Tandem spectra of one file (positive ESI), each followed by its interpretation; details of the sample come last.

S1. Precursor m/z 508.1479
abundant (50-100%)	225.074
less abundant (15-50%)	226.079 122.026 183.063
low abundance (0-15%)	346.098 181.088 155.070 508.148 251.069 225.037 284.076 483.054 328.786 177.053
Ion C20H30NO12S+, likely [M+H]+ of C20H29NO12S; structure open. (p = 0.94). Retention 59 s.
Possible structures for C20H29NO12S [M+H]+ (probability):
  0.11 COc1cc(C(CC(=O)O)SCC(N)C(=O)OC2OC(CO)C(O)C(O)C2O)cc(OC)c1O (in silico)
  0.03 COc1cc(C(CC(=O)OC2OC(CO)C(O)C(O)C2O)SCC(N)C(=O)O)cc(OC)c1O (in silico)
  0.86 not listed
Peaks:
  122.026 = C3H8NO2S+
  155.070 = C8H11O3+
  181.088 = C7H17O3S+
  183.063 = C9H11O4+
  225.074 = C11H13O5+
  346.098 = C10H20NO12+
  508.148 = precursor

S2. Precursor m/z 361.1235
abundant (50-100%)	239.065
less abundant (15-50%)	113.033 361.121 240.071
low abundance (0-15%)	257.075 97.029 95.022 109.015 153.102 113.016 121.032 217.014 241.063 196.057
Unknown. Retention 64 s.

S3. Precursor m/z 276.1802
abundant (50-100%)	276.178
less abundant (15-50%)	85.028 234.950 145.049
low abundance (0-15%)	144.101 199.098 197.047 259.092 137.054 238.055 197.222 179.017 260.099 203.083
Fragments are those of a acylcarnitine. Mass fits CAR 6:0;O, C13H25NO5, as [M+H]+. Retention 74 s.
Peaks:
  85.028 = C4H5O2+
  144.101 = C7H14NO2+
  145.049 = C6H9O4+
  276.178 = precursor

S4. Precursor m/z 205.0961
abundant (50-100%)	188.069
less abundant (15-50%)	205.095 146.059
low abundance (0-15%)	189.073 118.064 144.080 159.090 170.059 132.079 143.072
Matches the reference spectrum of Tryptophan. Formula C11H12N2O2, ion [M+H]+, structure NC(Cc1c[nH]c2ccccc12)C(=O)O. The isomer O=C(O)CNCc1c[nH]c2ccccc12 fits about as well. Retention 78 s.
Peaks:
  118.064 = C8H8N+
  132.079 = C9H10N+
  144.080 = C10H10N+
  146.059 = C9H8NO+
  159.090 = C10H11N2+
  170.059 = C11H8NO+
  188.069 = C11H10NO2+
  205.095 = precursor

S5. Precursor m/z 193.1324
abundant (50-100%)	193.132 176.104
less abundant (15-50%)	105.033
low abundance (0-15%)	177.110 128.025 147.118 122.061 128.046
Ion C11H17N2O+, likely [M+H]+ of C11H16N2O; structure open. (p = 0.96). Retention 78 s.
Possible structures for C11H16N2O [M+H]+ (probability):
  0.26 Aminobutyl benzamide, NCCCCNC(=O)c1ccccc1
  0.74 not listed
Peaks:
  105.033 = C7H5O+
  176.104 = C11H14NO+
  193.132 = precursor

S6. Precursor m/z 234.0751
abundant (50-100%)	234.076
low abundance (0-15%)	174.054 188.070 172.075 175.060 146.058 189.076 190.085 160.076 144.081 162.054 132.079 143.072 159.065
Ion C12H12NO4+, likely [M+H]+ of C12H11NO4; structure open. (p = 0.96). Retention 82 s.
Peaks:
  132.079 = C9H10N+
  144.081 = C10H10N+
  146.058 = C9H8NO+
  160.076 = C10H10NO+
  162.054 = C9H8NO2+
  172.075 = C11H10NO+
  174.054 = C10H8NO2+
  188.070 = C11H10NO2+
  190.085 = C11H12NO2+
  234.076 = precursor

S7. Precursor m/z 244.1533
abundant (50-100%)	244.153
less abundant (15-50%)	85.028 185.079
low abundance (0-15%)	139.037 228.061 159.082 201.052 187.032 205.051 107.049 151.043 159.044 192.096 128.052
The ion is C12H22NO4+. Likely class: Fatty Acyls. (p = 0.98). Retention 88 s.
Peaks:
  85.028 = C4H5O2+
  107.049 = C7H7O+
  185.079 = C9H13O4+
  244.153 = precursor

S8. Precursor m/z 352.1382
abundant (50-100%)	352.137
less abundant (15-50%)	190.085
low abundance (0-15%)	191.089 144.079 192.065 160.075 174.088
Ion C17H22NO7+, likely [M+H]+ of C17H21NO7; structure open. (p = 0.96). Retention 89 s.
Possible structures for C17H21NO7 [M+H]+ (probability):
  0.09 Cn1c(=O)cc(COC2OC(CO)C(O)C(O)C2O)c2ccccc21 (in silico)
  0.08 Cn1c(COC2OC(CO)C(O)C(O)C2O)cc(=O)c2ccccc21 (in silico)
  0.83 not listed
Peaks:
  144.079 = C10H10N+
  190.085 = C11H12NO2+
  352.137 = precursor

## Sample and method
Organism: Citrus sinensis
Mass spectrometer: maXis 4G
Preparation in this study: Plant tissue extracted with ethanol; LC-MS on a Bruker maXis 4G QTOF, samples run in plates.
This injection: strain: Valencia; material: Leaf; genotype: rootstock: Swingle; hlb disease rating: 3
Dataset: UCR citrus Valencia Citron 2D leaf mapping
